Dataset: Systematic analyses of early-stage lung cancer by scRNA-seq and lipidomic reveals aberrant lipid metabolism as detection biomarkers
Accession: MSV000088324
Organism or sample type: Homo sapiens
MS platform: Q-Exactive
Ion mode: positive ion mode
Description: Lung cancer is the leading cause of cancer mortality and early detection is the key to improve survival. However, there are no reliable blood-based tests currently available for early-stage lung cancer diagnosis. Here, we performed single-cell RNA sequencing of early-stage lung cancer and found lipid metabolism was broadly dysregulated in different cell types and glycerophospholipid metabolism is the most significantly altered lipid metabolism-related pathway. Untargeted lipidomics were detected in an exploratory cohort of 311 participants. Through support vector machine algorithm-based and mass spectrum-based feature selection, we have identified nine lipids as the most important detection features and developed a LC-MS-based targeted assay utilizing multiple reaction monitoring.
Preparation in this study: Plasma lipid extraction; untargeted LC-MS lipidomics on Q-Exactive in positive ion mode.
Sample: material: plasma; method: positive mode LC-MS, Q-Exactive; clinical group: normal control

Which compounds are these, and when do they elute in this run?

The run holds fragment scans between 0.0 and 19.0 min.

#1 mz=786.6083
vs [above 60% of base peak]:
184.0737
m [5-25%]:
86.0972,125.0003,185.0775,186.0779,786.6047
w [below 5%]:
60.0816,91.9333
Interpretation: Composition C44H85NO8P+; not identified further. Likely class: Glycerophospholipids. (p = 1.00). tR 12.2 min.
Peak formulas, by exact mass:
  786.6047 precursor
  125.0003 C2H6O4P+
  86.0972 C5H12N+

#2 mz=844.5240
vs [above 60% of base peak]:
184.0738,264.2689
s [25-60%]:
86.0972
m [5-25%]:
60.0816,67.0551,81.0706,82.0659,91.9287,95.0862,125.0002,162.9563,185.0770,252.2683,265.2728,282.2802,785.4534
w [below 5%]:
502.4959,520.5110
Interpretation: Lipid PC 38:6 (C46H80NO8P, [M+K]+); chains and positions are not fixed. Another ion of the same compound would help confirm this. (p = 0.90). tR 12.2 min.
Peak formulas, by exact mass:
  785.4534 C43H71KO8P+
  282.2802 C18H36NO+
  264.2689 C18H34N+
  252.2683 C17H34N+
  162.9563 C2H5KO4P+
  95.0862 C7H11+
  86.0972 C5H12N+
  82.0659 C5H8N+
  81.0706 C6H9+
  67.0551 C5H7+
  60.0816 C3H10N+

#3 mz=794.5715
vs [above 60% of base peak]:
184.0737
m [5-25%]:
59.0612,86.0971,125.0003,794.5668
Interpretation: Composition C45H81NO8P+; not identified further. Likely class: Glycerophospholipids. (p = 1.00). tR 12.0 min.
Peak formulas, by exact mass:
  794.5668 precursor
  125.0003 C2H6O4P+
  86.0971 C5H12N+

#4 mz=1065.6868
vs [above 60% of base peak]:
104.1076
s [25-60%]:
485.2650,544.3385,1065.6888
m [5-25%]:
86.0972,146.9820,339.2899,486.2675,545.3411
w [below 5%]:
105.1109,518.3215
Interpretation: Composition C52H104N2NaO14P2+; not identified further. Likely class: Glycerophospholipids. (p = 0.99). tR 4.0 min.
Peak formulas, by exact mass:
  1065.6888 precursor
  104.1076 C5H14NO+
  86.0972 C5H12N+

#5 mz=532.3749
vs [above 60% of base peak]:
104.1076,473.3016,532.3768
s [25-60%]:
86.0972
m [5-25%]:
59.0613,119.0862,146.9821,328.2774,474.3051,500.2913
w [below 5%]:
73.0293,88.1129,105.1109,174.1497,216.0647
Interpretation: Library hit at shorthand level: LPC O-18:0 | C26H56NO6P | [M+Na]+. Belongs to ether lysophosphatidylcholine. tR 5.6 min.
Peak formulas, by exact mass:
  532.3768 precursor
  473.3016 C23H47NaO6P+
  146.9821 C2H5NaO4P+
  104.1076 C5H14NO+
  86.0972 C5H12N+

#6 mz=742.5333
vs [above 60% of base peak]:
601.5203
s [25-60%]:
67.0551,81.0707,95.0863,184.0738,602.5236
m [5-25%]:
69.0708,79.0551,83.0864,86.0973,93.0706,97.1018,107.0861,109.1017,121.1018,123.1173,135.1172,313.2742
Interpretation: Composition C39H78NNaO8P+; not identified further. Likely class: Glycerophospholipids. Another ion of the same compound would help confirm this. (p = 0.96). tR 12.6 min.
Peak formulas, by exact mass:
  601.5203 C37H70NaO4+
  313.2742 C19H37O3+
  135.1172 C10H15+
  123.1173 C9H15+
  121.1018 C9H13+
  109.1017 C8H13+
  107.0861 C8H11+
  97.1018 C7H13+
  95.0863 C7H11+
  93.0706 C7H9+
  86.0973 C5H12N+
  83.0864 C6H11+
  81.0707 C6H9+
  79.0551 C6H7+
  69.0708 C5H9+
  67.0551 C5H7+

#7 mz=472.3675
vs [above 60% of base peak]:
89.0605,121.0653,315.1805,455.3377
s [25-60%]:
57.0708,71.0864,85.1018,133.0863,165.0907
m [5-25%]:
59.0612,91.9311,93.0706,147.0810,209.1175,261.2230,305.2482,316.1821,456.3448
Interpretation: Likely formula C26H46O6 ([M+NH4]+, ion C26H50NO6+). Likely class: Benzene and substituted derivatives. (p = 0.98). tR 3.9 min.
Candidates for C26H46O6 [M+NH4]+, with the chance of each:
  0.07 CCCCCCCC(C)(C)c1ccc(OCCOCCOCCOCCOCCO)cc1 (in silico)
  0.06 CCCCCCCCCCc1ccc(OCCOCCOCCOCCOCCO)cc1 (in silico)
  0.87 other
Peak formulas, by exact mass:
  455.3377 C26H47O6+
  315.1805 C16H27O6+
  209.1175 C12H17O3+
  165.0907 C10H13O2+
  147.0810 C10H11O+
  121.0653 C8H9O+
  93.0706 C7H9+
  85.1018 C6H13+
  71.0864 C5H11+
  57.0708 C4H9+

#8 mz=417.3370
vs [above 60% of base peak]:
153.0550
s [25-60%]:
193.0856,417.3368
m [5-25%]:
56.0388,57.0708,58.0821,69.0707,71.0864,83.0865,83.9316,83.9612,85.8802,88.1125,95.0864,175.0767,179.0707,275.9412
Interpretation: Composition C27H45O3+; not identified further. (p = 0.99). tR 9.1 min.
Candidates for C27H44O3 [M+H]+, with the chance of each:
  0.07 CC(=CCC1=CC(=O)C(C)=C(O)C1=O)CCCC(C)CCCC(C)CCCC(C)C
  0.04 2-hexadecyl-2,8-dimethyl-3,4-dihydrochromene-5,6-dione, CCCCCCCCCCCCCCCCC1(C)CCC2=C(O1)C(C)=CC(=O)C2=O
  0.89 other
Peak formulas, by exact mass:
  417.3368 precursor
  193.0856 C11H13O3+
  179.0707 C10H11O3+
  175.0767 C11H11O2+
  153.0550 C8H9O3+
  95.0864 C7H11+
  83.0865 C6H11+
  71.0864 C5H11+
  69.0707 C5H9+
  57.0708 C4H9+

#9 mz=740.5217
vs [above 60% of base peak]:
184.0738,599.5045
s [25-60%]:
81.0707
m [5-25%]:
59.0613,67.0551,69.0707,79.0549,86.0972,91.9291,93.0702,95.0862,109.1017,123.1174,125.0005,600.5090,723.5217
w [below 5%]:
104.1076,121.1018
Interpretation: Composition C41H75NO8P+; not identified further. Likely class: Glycerophospholipids. (p = 1.00). tR 12.1 min.
Peak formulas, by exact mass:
  599.5045 C39H67O4+
  125.0005 C2H6O4P+
  123.1174 C9H15+
  121.1018 C9H13+
  109.1017 C8H13+
  104.1076 C5H14NO+
  95.0862 C7H11+
  93.0702 C7H9+
  86.0972 C5H12N+
  81.0707 C6H9+
  79.0549 C6H7+
  69.0707 C5H9+
  67.0551 C5H7+

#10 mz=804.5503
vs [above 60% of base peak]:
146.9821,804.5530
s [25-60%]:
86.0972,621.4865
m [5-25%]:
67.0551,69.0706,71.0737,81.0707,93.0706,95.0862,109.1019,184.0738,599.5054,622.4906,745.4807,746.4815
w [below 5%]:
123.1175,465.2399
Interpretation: Composition C44H80NNaO8P+; not identified further. Likely class: Glycerophospholipids. (p = 1.00). tR 11.6 min.
Peak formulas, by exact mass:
  804.5530 precursor
  745.4807 C41H71NaO8P+
  146.9821 C2H5NaO4P+
  123.1175 C9H15+
  109.1019 C8H13+
  95.0862 C7H11+
  93.0706 C7H9+
  86.0972 C5H12N+
  81.0707 C6H9+
  69.0706 C5H9+
  67.0551 C5H7+

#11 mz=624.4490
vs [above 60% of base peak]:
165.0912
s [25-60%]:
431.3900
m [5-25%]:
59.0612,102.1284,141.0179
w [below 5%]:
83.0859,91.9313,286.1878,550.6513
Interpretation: Likely formula C35H58O8 ([M+NH4]+, ion C35H62NO8+). Likely class: Prenol lipids. (p = 0.98). tR 7.5 min.
Candidates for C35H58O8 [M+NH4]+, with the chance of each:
  0.21 Cc1c(C)c2c(c(C)c1OC1OC(C(=O)O)C(O)C(O)C1O)CCC(C)(CCCC(C)CCCC(C)CCCC(C)C)O2 (in silico)
  0.79 other
Peak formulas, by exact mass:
  431.3900 C29H51O2+
  165.0912 C10H13O2+
  141.0179 C6H5O4+

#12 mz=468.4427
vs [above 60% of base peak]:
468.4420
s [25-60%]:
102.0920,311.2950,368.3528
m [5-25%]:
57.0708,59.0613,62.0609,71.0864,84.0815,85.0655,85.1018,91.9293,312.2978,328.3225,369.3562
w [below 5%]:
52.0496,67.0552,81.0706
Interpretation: Likely formula C29H57NO3 ([M+H]+, ion C29H58NO3+). (p = 0.93). tR 8.5 min.
Candidates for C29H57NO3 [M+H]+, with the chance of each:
  0.49 CCCCCCCCCCCCCCCCCC(=O)OCCN1C(C)(C)CC(O)CC1(C)C
  0.51 other
Peak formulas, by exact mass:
  468.4420 precursor
  368.3528 C23H46NO2+
  328.3225 C20H42NO2+
  311.2950 C20H39O2+
  102.0920 C5H12NO+
  85.1018 C6H13+
  85.0655 C5H9O+
  84.0815 C5H10N+
  81.0706 C6H9+
  71.0864 C5H11+
  67.0552 C5H7+
  62.0609 C2H8NO+
  57.0708 C4H9+

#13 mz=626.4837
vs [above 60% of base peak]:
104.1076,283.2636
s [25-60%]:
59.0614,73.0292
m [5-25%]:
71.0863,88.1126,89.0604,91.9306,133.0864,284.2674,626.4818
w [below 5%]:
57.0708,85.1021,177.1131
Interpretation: Composition C32H68NO10+; not identified further. Likely class: Fatty Acyls. (p = 0.99). tR 5.1 min.
Peak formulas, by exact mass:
  626.4818 precursor
  283.2636 C18H35O2+
  133.0864 C6H13O3+
  89.0604 C4H9O2+
  73.0292 C3H5O2+
  71.0863 C5H11+
  57.0708 C4H9+

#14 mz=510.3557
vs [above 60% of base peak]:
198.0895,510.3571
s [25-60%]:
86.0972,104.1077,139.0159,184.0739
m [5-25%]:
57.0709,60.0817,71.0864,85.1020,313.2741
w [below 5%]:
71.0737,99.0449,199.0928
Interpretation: lysophosphatidylcholine; LPC 17:0; C25H52NO7P; [M+H]+. tR 4.1 min.
Peak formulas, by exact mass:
  510.3571 precursor
  313.2741 C19H37O3+
  198.0895 C6H17NO4P+
  139.0159 C3H8O4P+
  104.1077 C5H14NO+
  86.0972 C5H12N+
  85.1020 C6H13+
  71.0864 C5H11+
  60.0817 C3H10N+
  57.0709 C4H9+

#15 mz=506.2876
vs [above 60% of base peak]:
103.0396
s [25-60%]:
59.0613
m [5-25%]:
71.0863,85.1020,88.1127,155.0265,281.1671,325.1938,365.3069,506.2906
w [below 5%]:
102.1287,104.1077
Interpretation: Likely formula C25H41ClO7 ([M+NH4]+, ion C25H45ClNO7+). Likely class: Benzene and substituted derivatives. (p = 0.90). tR 4.2 min.
Candidates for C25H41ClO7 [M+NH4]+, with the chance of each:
  0.13 CCCCCCCCCc1ccc(OCCOCCOCCOCCOCC(=O)O)c(Cl)c1 (in silico)
  0.87 other
Peak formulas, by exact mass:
  506.2906 precursor
  365.3069 C23H41O3+
  325.1938 C19H30ClO2+
  281.1671 C17H26ClO+
  155.0265 C8H8ClO+
  103.0396 C4H7O3+
  85.1020 C6H13+
  71.0863 C5H11+

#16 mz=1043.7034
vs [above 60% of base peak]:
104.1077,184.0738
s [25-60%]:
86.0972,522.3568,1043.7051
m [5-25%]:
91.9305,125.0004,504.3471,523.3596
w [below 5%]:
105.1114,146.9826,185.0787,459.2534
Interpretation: Composition C52H105N2O14P2+; not identified further. Likely class: Glycerophospholipids. (p = 0.99). tR 4.0 min.
Peak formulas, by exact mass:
  1043.7051 precursor
  104.1077 C5H14NO+
  86.0972 C5H12N+

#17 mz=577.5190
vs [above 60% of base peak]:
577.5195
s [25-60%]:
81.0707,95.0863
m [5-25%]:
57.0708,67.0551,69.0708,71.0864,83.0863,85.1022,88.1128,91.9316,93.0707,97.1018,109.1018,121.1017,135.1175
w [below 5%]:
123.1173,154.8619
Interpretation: Ion formula probably C37H69O4+. tR 12.1 min.
Peak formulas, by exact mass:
  577.5195 precursor
  135.1175 C10H15+
  123.1173 C9H15+
  121.1017 C9H13+
  109.1018 C8H13+
  97.1018 C7H13+
  95.0863 C7H11+
  93.0707 C7H9+
  85.1022 C6H13+
  83.0863 C6H11+
  81.0707 C6H9+
  71.0864 C5H11+
  69.0708 C5H9+
  67.0551 C5H7+
  57.0708 C4H9+

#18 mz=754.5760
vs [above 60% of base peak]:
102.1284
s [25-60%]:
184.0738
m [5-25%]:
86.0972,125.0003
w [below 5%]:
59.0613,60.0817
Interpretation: Level 4: C43H81NO7P+. tR 10.9 min.
Peak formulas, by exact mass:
  125.0003 C2H6O4P+
  102.1284 C6H16N+
  86.0972 C5H12N+

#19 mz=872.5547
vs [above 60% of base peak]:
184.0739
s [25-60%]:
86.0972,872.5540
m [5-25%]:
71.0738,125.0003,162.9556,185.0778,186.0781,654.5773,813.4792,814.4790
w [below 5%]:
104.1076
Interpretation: Lipid PC 40:6 (C48H84NO8P, [M+K]+); chains and positions are not fixed. Another ion of the same compound would help confirm this. (p = 0.91). tR 12.8 min.
Peak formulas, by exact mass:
  872.5540 precursor
  814.4790 C44H74KNO8P+
  162.9556 C2H5KO4P+
  86.0972 C5H12N+

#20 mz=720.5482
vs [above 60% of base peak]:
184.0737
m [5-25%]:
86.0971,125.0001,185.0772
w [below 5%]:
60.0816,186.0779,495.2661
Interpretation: Composition C39H79NO8P+; not identified further. Likely class: Glycerophospholipids. (p = 1.00). tR 12.6 min.
Peak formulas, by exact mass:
  125.0001 C2H6O4P+
  86.0971 C5H12N+

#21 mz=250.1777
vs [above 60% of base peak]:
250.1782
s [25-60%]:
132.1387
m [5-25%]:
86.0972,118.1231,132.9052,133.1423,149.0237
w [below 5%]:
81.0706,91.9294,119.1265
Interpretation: Composition C13H25NNaO2+; not identified further. Another ion of the same compound would help confirm this. (p = 0.93). tR 5.3 min.
Peak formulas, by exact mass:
  250.1782 precursor
  132.1387 C7H18NO+
  118.1231 C6H16NO+
  86.0972 C5H12N+

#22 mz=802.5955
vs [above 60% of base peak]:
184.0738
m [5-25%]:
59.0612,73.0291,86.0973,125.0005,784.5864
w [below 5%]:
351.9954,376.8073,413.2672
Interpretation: Lipid PC 36:2;O (C44H84NO9P, [M+H]+); chains and positions are not fixed. (p = 0.91). tR 9.3 min.
Peak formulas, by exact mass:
  784.5864 C44H83NO8P+
  125.0005 C2H6O4P+
  86.0973 C5H12N+
  73.0291 C3H5O2+

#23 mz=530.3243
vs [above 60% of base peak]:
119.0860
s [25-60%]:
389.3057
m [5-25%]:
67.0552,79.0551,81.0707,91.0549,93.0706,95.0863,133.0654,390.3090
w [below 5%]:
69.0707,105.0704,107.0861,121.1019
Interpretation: Fragments are those of a lysophosphatidylethanolamine. Mass fits LPE 22:4, C27H48NO7P, as [M+H]+. The chain is known only by its carbons and double bonds. tR 3.9 min.
Peak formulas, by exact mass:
  389.3057 C25H41O3+
  133.0654 C9H9O+
  119.0860 C9H11+
  105.0704 C8H9+
  95.0863 C7H11+
  93.0706 C7H9+
  91.0549 C7H7+
  81.0707 C6H9+
  79.0551 C6H7+
  67.0552 C5H7+

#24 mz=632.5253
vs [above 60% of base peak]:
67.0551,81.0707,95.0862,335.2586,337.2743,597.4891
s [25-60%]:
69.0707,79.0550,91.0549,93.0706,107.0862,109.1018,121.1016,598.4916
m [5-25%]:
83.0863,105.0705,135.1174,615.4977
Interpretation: Composition C39H70NO5+; not identified further. Likely class: Glycerolipids. (p = 1.00). tR 12.7 min.
Peak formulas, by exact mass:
  615.4977 C39H67O5+
  597.4891 C39H65O4+
  337.2743 C21H37O3+
  335.2586 C21H35O3+
  135.1174 C10H15+
  121.1016 C9H13+
  109.1018 C8H13+
  107.0862 C8H11+
  105.0705 C8H9+
  95.0862 C7H11+
  93.0706 C7H9+
  91.0549 C7H7+
  83.0863 C6H11+
  81.0707 C6H9+
  79.0550 C6H7+
  69.0707 C5H9+
  67.0551 C5H7+
